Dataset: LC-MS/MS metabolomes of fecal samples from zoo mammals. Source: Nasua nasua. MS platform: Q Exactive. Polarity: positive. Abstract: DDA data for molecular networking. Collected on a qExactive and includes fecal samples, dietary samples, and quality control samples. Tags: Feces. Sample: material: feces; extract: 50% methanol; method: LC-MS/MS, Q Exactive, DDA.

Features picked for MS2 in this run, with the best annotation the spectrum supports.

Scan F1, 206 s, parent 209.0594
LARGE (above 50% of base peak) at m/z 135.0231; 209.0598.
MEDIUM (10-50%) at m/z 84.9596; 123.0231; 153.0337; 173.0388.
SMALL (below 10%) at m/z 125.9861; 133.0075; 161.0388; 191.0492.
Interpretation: The ion is best explained as C14H9O2+.

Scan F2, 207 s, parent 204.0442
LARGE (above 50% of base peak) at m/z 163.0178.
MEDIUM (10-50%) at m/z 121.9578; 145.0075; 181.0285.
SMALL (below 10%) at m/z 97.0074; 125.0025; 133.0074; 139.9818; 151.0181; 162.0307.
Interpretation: No confident match or formula.

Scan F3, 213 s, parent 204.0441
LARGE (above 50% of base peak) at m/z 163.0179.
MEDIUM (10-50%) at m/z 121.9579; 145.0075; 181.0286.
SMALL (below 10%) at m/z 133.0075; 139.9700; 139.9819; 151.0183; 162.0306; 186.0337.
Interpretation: Unassigned.

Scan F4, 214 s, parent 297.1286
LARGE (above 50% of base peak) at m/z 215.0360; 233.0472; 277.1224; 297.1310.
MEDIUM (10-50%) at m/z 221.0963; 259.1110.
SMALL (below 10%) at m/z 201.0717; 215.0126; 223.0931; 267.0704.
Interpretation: Not annotated.

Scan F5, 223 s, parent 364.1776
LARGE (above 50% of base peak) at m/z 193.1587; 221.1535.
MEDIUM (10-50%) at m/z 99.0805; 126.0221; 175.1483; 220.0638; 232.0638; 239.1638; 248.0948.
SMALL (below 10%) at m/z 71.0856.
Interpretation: Ion C16H30NO6S+, likely [M+H]+ of C16H29NO6S; structure open. Likely class: Fatty Acyls.
Chance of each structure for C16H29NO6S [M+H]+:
CCCCCC(=O)CCC(=O)CCCCC(=O)NCCS(=O)(=O)O (in silico): 0.15
CCCCCC(=O)CCCC(=O)CCCC(=O)NCCS(=O)(=O)O (in silico): 0.03
not listed: 0.82
Assigned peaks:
248.0948 = C10H18NO4S+
239.1638 = C14H23O3+
232.0638 = C9H14NO4S+
221.1535 = C14H21O2+
220.0638 = C8H14NO4S+
193.1587 = C13H21O+
175.1483 = C13H19+
126.0221 = C2H8NO3S+
99.0805 = C6H11O+
71.0856 = C5H11+

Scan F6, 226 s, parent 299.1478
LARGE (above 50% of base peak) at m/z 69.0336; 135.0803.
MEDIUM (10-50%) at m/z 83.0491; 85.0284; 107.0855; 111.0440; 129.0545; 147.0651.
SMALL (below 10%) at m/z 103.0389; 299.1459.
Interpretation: Ion C15H23O6+, likely [M+H]+ of C15H22O6; structure open.
Chance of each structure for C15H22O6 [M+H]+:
Cc1ccc(C2OCC(O)C(C(O)C(O)CO)O2)cc1C: 0.14
Cc1ccc(C2OC(CO)C(O)C(C(O)CO)O2)cc1C: 0.11
Cc1ccc(C2OCC(O)C(C(O)C(O)CO)O2)c(C)c1: 0.05
not listed: 0.70
Assigned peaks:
299.1459 = C15H23O6+ (precursor)
147.0651 = C6H11O4+
135.0803 = C9H11O+
129.0545 = C6H9O3+
111.0440 = C6H7O2+
107.0855 = C8H11+
103.0389 = C4H7O3+
85.0284 = C4H5O2+
83.0491 = C5H7O+
69.0336 = C4H5O+

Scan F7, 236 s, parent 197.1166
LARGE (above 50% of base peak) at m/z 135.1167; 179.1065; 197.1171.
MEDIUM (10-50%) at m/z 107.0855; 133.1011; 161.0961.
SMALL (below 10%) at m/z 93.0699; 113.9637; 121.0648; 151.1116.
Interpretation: Level 2: Loliolide | C11H16O3 | [M+H]+ | CC1(C)CC(O)CC2(C)OC(=O)C=C12.
Assigned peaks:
197.1171 = C11H17O3+ (precursor)
179.1065 = C11H15O2+ loss of H2O
161.0961 = C11H13O+ loss of 2 H2O
151.1116 = C10H15O+ loss of CH2O2
135.1167 = C10H15+ loss of CH2O3
133.1011 = C10H13+ loss of CH2O2 + H2O
121.0648 = C8H9O+ loss of C3H8O2
107.0855 = C8H11+ loss of C3H6O3
93.0699 = C7H9+

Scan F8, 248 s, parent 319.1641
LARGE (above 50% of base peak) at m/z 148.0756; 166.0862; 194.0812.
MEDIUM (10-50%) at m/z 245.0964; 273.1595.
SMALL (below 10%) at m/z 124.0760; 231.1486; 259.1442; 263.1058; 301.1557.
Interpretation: Ion C17H23N2O4+, likely [M+H]+ of C17H22N2O4; structure open.
Assigned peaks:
273.1595 = C16H21N2O2+ loss of CH2O2
231.1486 = C14H19N2O+ loss of C3H4O3
194.0812 = C10H12NO3+
166.0862 = C9H12NO2+
148.0756 = C9H10NO+
124.0760 = C7H10NO+

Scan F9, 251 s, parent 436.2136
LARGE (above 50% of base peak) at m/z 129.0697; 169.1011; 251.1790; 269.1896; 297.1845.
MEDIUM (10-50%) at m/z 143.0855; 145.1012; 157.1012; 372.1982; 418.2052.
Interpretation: Ion C23H34NO5S+, likely [M+H]+ of C23H33NO5S; structure open.
Assigned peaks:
418.2052 = C23H32NO4S+ loss of H2O
372.1982 = C22H30NO2S+ loss of CH2O2 + H2O
297.1845 = C20H25O2+
269.1896 = C19H25O+
251.1790 = C19H23+
169.1011 = C13H13+
157.1012 = C12H13+
145.1012 = C11H13+
143.0855 = C11H11+
129.0697 = C10H9+

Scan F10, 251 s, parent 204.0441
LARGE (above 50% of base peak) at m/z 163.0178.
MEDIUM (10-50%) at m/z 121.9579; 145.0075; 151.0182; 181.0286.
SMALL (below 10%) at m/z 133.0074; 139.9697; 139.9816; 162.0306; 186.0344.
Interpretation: No annotation.

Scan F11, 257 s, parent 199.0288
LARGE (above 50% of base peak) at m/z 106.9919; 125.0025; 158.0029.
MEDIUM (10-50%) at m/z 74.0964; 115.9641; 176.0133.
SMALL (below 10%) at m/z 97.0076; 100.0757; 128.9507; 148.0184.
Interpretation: Not annotated.

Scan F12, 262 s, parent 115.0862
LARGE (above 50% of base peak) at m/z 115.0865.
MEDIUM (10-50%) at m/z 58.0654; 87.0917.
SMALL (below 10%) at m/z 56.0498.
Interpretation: The ion is C5H11N2O+. May be an in-source fragment.
Assigned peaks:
115.0865 = C5H11N2O+ (precursor)
87.0917 = C4H11N2+ loss of CO
58.0654 = C3H8N+ loss of C2H3NO
56.0498 = C3H6N+ loss of C2H5NO

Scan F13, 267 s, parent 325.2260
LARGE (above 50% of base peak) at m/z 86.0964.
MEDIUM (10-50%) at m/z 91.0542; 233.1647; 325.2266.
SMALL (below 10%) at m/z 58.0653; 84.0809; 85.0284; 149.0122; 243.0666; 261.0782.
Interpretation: The ion is C21H29N2O+.
Assigned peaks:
325.2266 = C21H29N2O+ (precursor)
233.1647 = C14H21N2O+ loss of C7H8
91.0542 = C7H7+
86.0964 = C5H12N+
84.0809 = C5H10N+

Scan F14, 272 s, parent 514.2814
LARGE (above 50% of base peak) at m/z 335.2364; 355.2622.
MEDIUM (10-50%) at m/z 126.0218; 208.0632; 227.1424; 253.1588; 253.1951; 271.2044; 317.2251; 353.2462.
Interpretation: Ion C26H44NO7S+, likely [M+H]+ of C26H43NO7S; structure open.
Chance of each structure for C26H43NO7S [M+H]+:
7-oxo-taurodeoxycholate, CC(CCC(=O)NCCS(=O)(=O)O)C1CCC2C3C(=O)CC4CC(O)CCC4(C)C3CC(O)C12C: 0.07
CC(CCC(=O)NCCS(=O)(=O)O)C1CCC23C4C(CC(O)C12C)C1(C)CCC(O)CC1CC43O: 0.05
CC(CCC(=O)NCCS(=O)(=O)O)C1CCC2C3C(=O)C(O)C4CC(O)CCC4(C)C3CCC12C (in silico): 0.03
not listed: 0.85
Assigned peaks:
355.2622 = C24H35O2+
353.2462 = C24H33O2+
335.2364 = C24H31O+
317.2251 = C24H29+
271.2044 = C19H27O+
253.1951 = C19H25+
253.1588 = C18H21O+
227.1424 = C16H19O+
208.0632 = C7H14NO4S+
126.0218 = C2H8NO3S+

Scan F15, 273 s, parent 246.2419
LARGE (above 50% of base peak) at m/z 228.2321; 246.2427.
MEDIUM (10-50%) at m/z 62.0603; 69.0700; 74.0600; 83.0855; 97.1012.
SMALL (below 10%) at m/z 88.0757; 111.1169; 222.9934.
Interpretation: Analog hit: N-(10-hydroxy-10-methylundecyl)acetamide | CC(=O)NCCCCCCCCCC(C)(C)O | [M+H]+ | delta +2.0157 | +H2. Likely C14H31NO2, observed as [M+H]+. The scaffold is a hypothesis.
Assigned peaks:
246.2427 = C14H32NO2+ (precursor)
228.2321 = C14H30NO+ loss of H2O
111.1169 = C8H15+
97.1012 = C7H13+
83.0855 = C6H11+
74.0600 = C3H8NO+
69.0700 = C5H9+
62.0603 = C2H8NO+

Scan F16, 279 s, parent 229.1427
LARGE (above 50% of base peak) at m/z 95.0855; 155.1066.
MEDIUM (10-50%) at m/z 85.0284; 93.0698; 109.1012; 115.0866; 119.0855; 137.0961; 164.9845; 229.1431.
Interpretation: Ion C12H21O4+, likely [M+H]+ of C12H20O4; structure open.
Assigned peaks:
229.1431 = C12H21O4+ (precursor)
155.1066 = C9H15O2+ loss of C3H6O2
137.0961 = C9H13O+ loss of C3H8O3
119.0855 = C9H11+
109.1012 = C8H13+
95.0855 = C7H11+
93.0698 = C7H9+
85.0284 = C4H5O2+

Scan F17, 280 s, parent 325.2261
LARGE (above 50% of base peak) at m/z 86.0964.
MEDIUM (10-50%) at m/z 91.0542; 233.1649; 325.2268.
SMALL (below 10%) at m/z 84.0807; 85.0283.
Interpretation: Best structure, with high confidence: Denatonium, CC[N+](CC)(CC(=O)Nc1c(C)cccc1C)Cc1ccccc1 (C21H29N2O, [M]+). Likely class: Carboxylic acids and derivatives.
Chance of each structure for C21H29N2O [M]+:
Denatonium, CC[N+](CC)(CC(=O)Nc1c(C)cccc1C)Cc1ccccc1: 0.90
not listed: 0.10
Assigned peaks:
325.2268 = C21H29N2O+ (precursor)
233.1649 = C14H21N2O+ loss of C7H8
91.0542 = C7H7+ benzyl/tropylium
86.0964 = C5H12N+
84.0807 = C5H10N+

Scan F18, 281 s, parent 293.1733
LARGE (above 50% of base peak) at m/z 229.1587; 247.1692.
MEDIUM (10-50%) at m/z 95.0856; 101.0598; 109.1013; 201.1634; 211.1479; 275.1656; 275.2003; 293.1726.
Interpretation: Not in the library, but it fragments like a known compound (CC(C(=O)O)=C1CCC2(C)CCC(O)C(C)C2C1=O) offset by +26.0157 = +C2H2. So [M+H]+ of C17H24O4. Likely change: C2H2 more (two carbons and a double bond). Treat the relationship as a lead only.
Assigned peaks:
293.1726 = C17H25O4+ (precursor)
247.1692 = C16H23O2+ loss of CH2O2
229.1587 = C16H21O+ loss of CH2O2 + H2O
211.1479 = C16H19+ loss of CH6O4
201.1634 = C15H21+ loss of C2H4O4
109.1013 = C8H13+
95.0856 = C7H11+

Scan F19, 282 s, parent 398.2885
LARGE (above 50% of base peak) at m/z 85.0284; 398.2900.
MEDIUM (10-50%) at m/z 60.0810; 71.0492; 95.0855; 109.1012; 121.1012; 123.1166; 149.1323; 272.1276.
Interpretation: CAR 15:2;O, C22H39NO5, [M+H]+; acylcarnitine by its class-specific fragments.
Assigned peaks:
398.2900 = C22H40NO5+ (precursor)
149.1323 = C11H17+
123.1166 = C9H15+
121.1012 = C9H13+
109.1012 = C8H13+
95.0855 = C7H11+
85.0284 = C4H5O2+
71.0492 = C4H7O+
60.0810 = C3H10N+

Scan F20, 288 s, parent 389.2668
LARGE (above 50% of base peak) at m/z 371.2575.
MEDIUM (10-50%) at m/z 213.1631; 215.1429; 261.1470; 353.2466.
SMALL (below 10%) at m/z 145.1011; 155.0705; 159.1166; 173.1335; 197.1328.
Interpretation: The ion is C24H37O4+.
Chance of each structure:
CC(CCC(=O)OO)C1CCC2C3C(O)CC4CC(O)CCC4(C)C3CC(O)C12C as [M+H-2H2O]+: 0.11
alpha-Phocaecholic acid, CC(CC(O)C(=O)O)C1CCC2C3C(O)CC4CC(O)CCC4(C)C3CC(O)C12C as [M+H-2H2O]+: 0.11
CC(CCC(=O)O)C1CC(=O)C2=C3CCC4CCCC(O)C4(C)C3CCC21C as [M+H]+: 0.03
not listed: 0.75
Assigned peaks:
371.2575 = C24H35O3+ loss of H2O
353.2466 = C24H33O2+ loss of 2 H2O
215.1429 = C15H19O+
213.1631 = C16H21+
197.1328 = C15H17+
159.1166 = C12H15+
155.0705 = C8H11O3+
145.1011 = C11H13+

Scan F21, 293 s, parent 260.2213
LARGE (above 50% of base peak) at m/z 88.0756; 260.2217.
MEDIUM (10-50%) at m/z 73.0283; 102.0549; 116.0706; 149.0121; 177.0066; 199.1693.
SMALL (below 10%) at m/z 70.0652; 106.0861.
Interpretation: Ion C14H30NO3+, likely [M+H]+ of C14H29NO3; structure open.
Chance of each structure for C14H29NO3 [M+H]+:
N,N-bis(2-hydroxyethyl)decanamide, CCCCCCCCCC(=O)N(CCO)CCO: 0.41
not listed: 0.59
Assigned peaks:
260.2217 = C14H30NO3+ (precursor)
199.1693 = C12H23O2+ loss of C2H7NO
116.0706 = C5H10NO2+
106.0861 = C4H12NO2+
102.0549 = C4H8NO2+
88.0756 = C4H10NO+
73.0283 = C3H5O2+
70.0652 = C4H8N+

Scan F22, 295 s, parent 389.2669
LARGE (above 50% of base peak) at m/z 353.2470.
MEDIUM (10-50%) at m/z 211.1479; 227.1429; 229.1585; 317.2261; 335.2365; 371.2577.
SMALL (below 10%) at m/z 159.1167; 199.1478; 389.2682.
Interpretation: The ion is C24H37O4+.
Chance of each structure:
CC(CCC(=O)O)C1CCC2C3C(=O)C(O)C4CC(O)CCC4(C)C3CCC12C as [M+H-H2O]+: 0.30
9(11),(5beta)-Cholenic acid-3alpha-ol-12-one, CC(CCC(=O)O)C1CCC2C3CCC4CC(O)CCC4(C)C3=CC(=O)C12C as [M+H]+: 0.07
3beta-Hydroxy-11-oxo-5beta-chol-8-en-24-oic Acid, CC(CCC(=O)O)C1CCC2C3=C(C(=O)CC21C)C1(C)CCC(O)CC1CC3 as [M+H]+: 0.05
3,6-Diketocholanic acid, CC(CCC(=O)O)C1CCC2C3CC(=O)C4CC(=O)CCC4(C)C3CCC12C as [M+H]+: 0.04
not listed: 0.54
Assigned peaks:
389.2682 = C24H37O4+ (precursor)
371.2577 = C24H35O3+ loss of H2O
353.2470 = C24H33O2+ loss of 2 H2O
335.2365 = C24H31O+ loss of 3 H2O
317.2261 = C24H29+ loss of H8O4
229.1585 = C16H21O+
227.1429 = C16H19O+
211.1479 = C16H19+
199.1478 = C15H19+
159.1167 = C12H15+

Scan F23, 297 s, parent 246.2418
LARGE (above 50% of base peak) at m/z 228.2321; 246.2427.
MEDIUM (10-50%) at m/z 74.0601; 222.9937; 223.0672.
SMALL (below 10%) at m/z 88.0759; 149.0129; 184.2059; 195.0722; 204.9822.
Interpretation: Ion C14H32NO2+, likely [M+H]+ of C14H31NO2; structure open.
Chance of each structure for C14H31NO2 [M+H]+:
1-(2-hydroxyethylamino)dodecan-2-ol, CCCCCCCCCCC(O)CNCCO: 0.40
2-(2-hydroxyethylamino)dodecan-1-ol, CCCCCCCCCCC(CO)NCCO: 0.06
not listed: 0.54
Assigned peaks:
246.2427 = C14H32NO2+ (precursor)
228.2321 = C14H30NO+ loss of H2O
184.2059 = C12H26N+ loss of C2H6O2
74.0601 = C3H8NO+

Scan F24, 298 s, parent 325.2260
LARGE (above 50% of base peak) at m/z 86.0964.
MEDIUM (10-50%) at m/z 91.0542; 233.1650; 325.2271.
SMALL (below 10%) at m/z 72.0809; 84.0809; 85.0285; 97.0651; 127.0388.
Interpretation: The ion is C21H29N2O+. Likely class: Carboxylic acids and derivatives.
Assigned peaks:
325.2271 = C21H29N2O+ (precursor)
233.1650 = C14H21N2O+ loss of C7H8
91.0542 = C7H7+
86.0964 = C5H12N+
84.0809 = C5H10N+

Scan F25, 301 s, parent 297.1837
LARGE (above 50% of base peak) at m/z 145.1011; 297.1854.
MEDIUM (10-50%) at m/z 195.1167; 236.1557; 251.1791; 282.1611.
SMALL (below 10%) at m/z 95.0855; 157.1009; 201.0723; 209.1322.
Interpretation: Ion formula probably C20H25O2+.
Assigned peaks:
297.1854 = C20H25O2+ (precursor)
282.1611 = C19H22O2+•
251.1791 = C19H23+ loss of CH2O2
236.1557 = C18H20+•
209.1322 = C16H17+ loss of C4H8O2
195.1167 = C15H15+
157.1009 = C12H13+
145.1011 = C11H13+
95.0855 = C7H11+

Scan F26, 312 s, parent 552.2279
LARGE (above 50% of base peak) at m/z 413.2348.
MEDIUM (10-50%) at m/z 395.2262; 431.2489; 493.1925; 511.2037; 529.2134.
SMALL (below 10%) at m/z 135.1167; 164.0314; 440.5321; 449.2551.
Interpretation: Not annotated.

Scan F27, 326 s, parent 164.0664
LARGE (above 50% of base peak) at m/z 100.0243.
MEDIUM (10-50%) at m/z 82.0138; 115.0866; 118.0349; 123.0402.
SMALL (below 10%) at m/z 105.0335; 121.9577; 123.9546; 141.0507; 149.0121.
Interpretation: No confident match or formula.

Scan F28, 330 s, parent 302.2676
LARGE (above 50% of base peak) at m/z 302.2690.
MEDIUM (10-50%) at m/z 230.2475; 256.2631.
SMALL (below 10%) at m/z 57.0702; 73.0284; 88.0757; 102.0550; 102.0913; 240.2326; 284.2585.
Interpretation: Ion C17H36NO3+, likely [M+H]+ of C17H35NO3; structure open.
Assigned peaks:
302.2690 = C17H36NO3+ (precursor)
284.2585 = C17H34NO2+ loss of H2O
256.2631 = C16H34NO+ loss of CH2O2
240.2326 = C15H30NO+ loss of C2H6O2
230.2475 = C14H32NO+ loss of C3H4O2
102.0913 = C5H12NO+
102.0550 = C4H8NO2+
88.0757 = C4H10NO+
73.0284 = C3H5O2+
57.0702 = C4H9+

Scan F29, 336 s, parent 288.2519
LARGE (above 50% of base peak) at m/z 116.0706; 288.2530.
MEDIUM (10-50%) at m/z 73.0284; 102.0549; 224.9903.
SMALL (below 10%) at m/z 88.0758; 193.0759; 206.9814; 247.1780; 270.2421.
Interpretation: Ion C16H34NO3+, likely [M+H]+ of C16H33NO3; structure open. Likely class: Carboxylic acids and derivatives.
Chance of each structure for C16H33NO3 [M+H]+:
2-(dodecylamino)-3-hydroxybutanoic acid, CCCCCCCCCCCCNC(C(=O)O)C(C)O: 0.11
Lauryl diethanolamide, CCCCCCCCCCCC(=O)N(CCO)CCO: 0.08
not listed: 0.81
Assigned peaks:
288.2530 = C16H34NO3+ (precursor)
270.2421 = C16H32NO2+ loss of H2O
116.0706 = C5H10NO2+
102.0549 = C4H8NO2+
88.0758 = C4H10NO+
73.0284 = C3H5O2+

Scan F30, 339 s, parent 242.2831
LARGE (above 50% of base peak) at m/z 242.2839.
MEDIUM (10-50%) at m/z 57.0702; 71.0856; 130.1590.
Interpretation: The ion is C16H36N+.
Assigned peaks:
242.2839 = C16H36N+ (precursor)
130.1590 = C8H20N+
71.0856 = C5H11+
57.0702 = C4H9+

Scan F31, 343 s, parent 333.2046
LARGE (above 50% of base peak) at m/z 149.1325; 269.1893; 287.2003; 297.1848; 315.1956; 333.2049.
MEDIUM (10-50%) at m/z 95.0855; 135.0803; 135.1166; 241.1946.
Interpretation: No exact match. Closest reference: Steviol, C=C1CC23CCC4C(C)(C(=O)O)CCCC4(C)C2CCC1(O)C3 ([M+H]+ 319.2268), shifted by +13.9793 (+O -H2). That gives C20H28O4 ([M+H]+). The link is tentative.
Assigned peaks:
333.2049 = C20H29O4+ (precursor)
315.1956 = C20H27O3+ loss of H2O
297.1848 = C20H25O2+ loss of 2 H2O
287.2003 = C19H27O2+ loss of CH2O2
269.1893 = C19H25O+ loss of CH2O2 + H2O
241.1946 = C18H25+ loss of C2H4O4
149.1325 = C11H17+
135.1166 = C10H15+
135.0803 = C9H11O+
95.0855 = C7H11+

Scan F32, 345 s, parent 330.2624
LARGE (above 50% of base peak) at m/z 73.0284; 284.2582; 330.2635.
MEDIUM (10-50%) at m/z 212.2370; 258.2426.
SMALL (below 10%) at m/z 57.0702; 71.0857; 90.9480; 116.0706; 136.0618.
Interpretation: The ion is C18H36NO4+.
Assigned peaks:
330.2635 = C18H36NO4+ (precursor)
284.2582 = C17H34NO2+ loss of CH2O2
258.2426 = C15H32NO2+ loss of C3H4O2
212.2370 = C14H30N+
116.0706 = C5H10NO2+
73.0284 = C3H5O2+

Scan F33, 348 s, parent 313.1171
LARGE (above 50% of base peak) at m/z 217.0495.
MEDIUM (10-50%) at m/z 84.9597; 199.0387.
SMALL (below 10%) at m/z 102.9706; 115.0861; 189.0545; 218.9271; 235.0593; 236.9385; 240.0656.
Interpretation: Level 4: C17H16N2O4 | [M+H]+.
Assigned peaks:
240.0656 = C14H10NO3+ loss of C3H7NO
217.0495 = C12H9O4+ loss of C5H8N2
199.0387 = C12H7O3+
189.0545 = C11H9O3+

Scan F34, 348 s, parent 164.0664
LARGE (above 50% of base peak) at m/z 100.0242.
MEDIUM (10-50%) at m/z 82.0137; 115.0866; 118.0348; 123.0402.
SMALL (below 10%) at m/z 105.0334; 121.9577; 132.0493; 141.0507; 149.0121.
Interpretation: Unassigned.

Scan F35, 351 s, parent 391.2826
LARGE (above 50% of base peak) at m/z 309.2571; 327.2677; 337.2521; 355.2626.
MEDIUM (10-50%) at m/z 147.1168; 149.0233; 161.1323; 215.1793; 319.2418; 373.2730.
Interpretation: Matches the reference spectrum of 12-Ketolithocholic acid. Formula C24H38O4, ion [M+H]+, structure CC(CCC(=O)O)C1CCC2C3CCC4CC(O)CCC4(C)C3CC(=O)C12C.
Assigned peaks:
373.2730 = C24H37O3+ loss of H2O
355.2626 = C24H35O2+ loss of 2 H2O
337.2521 = C24H33O+ loss of 3 H2O
327.2677 = C23H35O+ loss of CH2O2 + H2O
319.2418 = C24H31+ loss of H8O4
309.2571 = C23H33+ loss of CH6O4
215.1793 = C16H23+
161.1323 = C12H17+
147.1168 = C11H15+

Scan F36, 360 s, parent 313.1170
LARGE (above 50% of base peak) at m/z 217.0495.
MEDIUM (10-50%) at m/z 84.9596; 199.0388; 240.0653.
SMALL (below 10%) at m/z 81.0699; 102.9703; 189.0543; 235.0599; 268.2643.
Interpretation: Ion C17H17N2O4+; neutral C17H16N2O4, RDBE 11; structure open.
Assigned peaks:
240.0653 = C14H10NO3+ loss of C3H7NO
217.0495 = C12H9O4+ loss of C5H8N2
199.0388 = C12H7O3+
189.0543 = C11H9O3+

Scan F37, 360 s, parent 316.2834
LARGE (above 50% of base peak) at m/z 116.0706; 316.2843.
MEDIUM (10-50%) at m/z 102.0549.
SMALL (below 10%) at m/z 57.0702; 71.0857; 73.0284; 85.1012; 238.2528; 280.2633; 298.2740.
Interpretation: The ion is C18H38NO3+.
Assigned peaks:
316.2843 = C18H38NO3+ (precursor)
298.2740 = C18H36NO2+ loss of H2O
116.0706 = C5H10NO2+
102.0549 = C4H8NO2+
57.0702 = C4H9+

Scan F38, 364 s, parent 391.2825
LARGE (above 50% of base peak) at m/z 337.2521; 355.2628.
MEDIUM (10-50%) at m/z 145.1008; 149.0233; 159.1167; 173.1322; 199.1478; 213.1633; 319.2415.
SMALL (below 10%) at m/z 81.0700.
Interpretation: The ion is C24H39O4+.
Assigned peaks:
355.2628 = C24H35O2+ loss of 2 H2O
337.2521 = C24H33O+ loss of 3 H2O
319.2415 = C24H31+ loss of H8O4
213.1633 = C16H21+
199.1478 = C15H19+
173.1322 = C13H17+
159.1167 = C12H15+
149.0233 = C8H5O3+
145.1008 = C11H13+
81.0700 = C6H9+
